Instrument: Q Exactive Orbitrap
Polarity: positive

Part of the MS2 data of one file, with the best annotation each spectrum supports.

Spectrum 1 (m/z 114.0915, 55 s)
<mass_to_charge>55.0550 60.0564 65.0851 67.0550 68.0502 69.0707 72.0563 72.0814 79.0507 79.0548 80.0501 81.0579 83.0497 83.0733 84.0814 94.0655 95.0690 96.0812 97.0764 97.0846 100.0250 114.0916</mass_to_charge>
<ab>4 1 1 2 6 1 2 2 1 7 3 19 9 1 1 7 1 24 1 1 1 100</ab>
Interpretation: Likely formula C6H11NO ([M+H]+, ion C6H12NO+). Estimated probability 0.95.
Fragment ions: 55.0550 = C4H7+ (loss of C2H5NO); 67.0550 = C5H7+ (loss of CH5NO); 68.0502 = C4H6N+ (loss of C2H6O); 72.0814 = C4H10N+ (loss of C2H2O); 79.0548 = C6H7+ (loss of H2O + NH3); 80.0501 = C5H6N+ (loss of CH6O); 83.0497 = C5H7O+ (loss of CH5N); 84.0814 = C5H10N+ (loss of CH2O); 96.0812 = C6H10N+ (loss of H2O); 114.0916 = C6H12NO+ precursor

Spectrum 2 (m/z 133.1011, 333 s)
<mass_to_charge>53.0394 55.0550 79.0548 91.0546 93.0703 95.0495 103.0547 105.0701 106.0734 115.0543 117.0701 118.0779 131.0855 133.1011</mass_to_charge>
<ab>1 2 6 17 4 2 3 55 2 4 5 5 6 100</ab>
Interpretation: Composition C10H13+; not identified further. Estimated probability 1.00.
Fragment ions: 55.0550 = C4H7+ (loss of C6H6); 79.0548 = C6H7+ (loss of C4H6); 91.0546 = C7H7+ (loss of C3H6); 93.0703 = C7H9+ (loss of C3H4); 103.0547 = C8H7+ (loss of C2H6); 105.0701 = C8H9+ (loss of C2H4); 117.0701 = C9H9+ (loss of CH4); 133.1011 = C10H13+ precursor

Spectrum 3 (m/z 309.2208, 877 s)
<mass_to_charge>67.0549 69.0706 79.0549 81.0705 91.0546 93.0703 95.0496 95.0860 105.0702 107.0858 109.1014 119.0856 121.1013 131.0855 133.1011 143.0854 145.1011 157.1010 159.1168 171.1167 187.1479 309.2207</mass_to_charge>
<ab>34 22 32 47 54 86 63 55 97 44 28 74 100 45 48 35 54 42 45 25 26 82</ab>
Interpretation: Composition C22H29O+; not identified further. Estimated probability 0.97.
Fragment ions: 67.0549 = C5H7+; 69.0706 = C5H9+; 79.0549 = C6H7+; 81.0705 = C6H9+; 91.0546 = C7H7+; 93.0703 = C7H9+; 95.0496 = C6H7O+; 95.0860 = C7H11+; 105.0702 = C8H9+; 107.0858 = C8H11+; 109.1014 = C8H13+; 119.0856 = C9H11+; 121.1013 = C9H13+; 131.0855 = C10H11+; 133.1011 = C10H13+; 143.0854 = C11H11+; 145.1011 = C11H13+; 157.1010 = C12H13+; 159.1168 = C12H15+; 171.1167 = C13H15+; 187.1479 = C14H19+; 309.2207 = C22H29O+ precursor
Candidates, with the chance of each: CC(C=CC=C(C)C=CC1C(C)=CC(O)CC1(C)C)=CC=CC=O as [M+H-H2O]+, p=0.19; CC(C=CC=C(C)C=CC=CC1=C(C)C=CCC1(C)C)=CC=O as [M+H]+, p=0.11; 2,6,11,15-tetramethyloctadeca-2,4,6,8,10,12,14,16-octaenal, CC=CC(C)=CC=CC(C)=CC=CC=C(C)C=CC=C(C)C=O as [M+H]+, p=0.04; something else, p=0.66

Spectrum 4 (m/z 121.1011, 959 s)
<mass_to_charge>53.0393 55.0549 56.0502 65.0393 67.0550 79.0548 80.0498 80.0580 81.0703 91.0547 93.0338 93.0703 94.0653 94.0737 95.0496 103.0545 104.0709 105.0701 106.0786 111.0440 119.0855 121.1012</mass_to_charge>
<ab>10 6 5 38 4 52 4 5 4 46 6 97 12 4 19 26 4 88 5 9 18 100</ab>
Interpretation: Composition C9H13+; not identified further. Estimated probability 1.00.
Fragment ions: 53.0393 = C4H5+ (loss of C5H8); 55.0549 = C4H7+ (loss of C5H6); 65.0393 = C5H5+ (loss of C4H8); 79.0548 = C6H7+ (loss of C3H6); 81.0703 = C6H9+ (loss of C3H4); 91.0547 = C7H7+ (loss of C2H6); 93.0703 = C7H9+ (loss of C2H4); 105.0701 = C8H9+ (loss of CH4); 121.1012 = C9H13+ precursor
Candidates for C9H14O [M+H-H2O]+, with the chance of each: cyclonona-2,6-dien-1-ol, OC1C=CCCC=CCC1, p=0.05; nona-3,5,7-trien-2-ol, CC=CC=CC=CC(C)O, p=0.03; something else, p=0.92
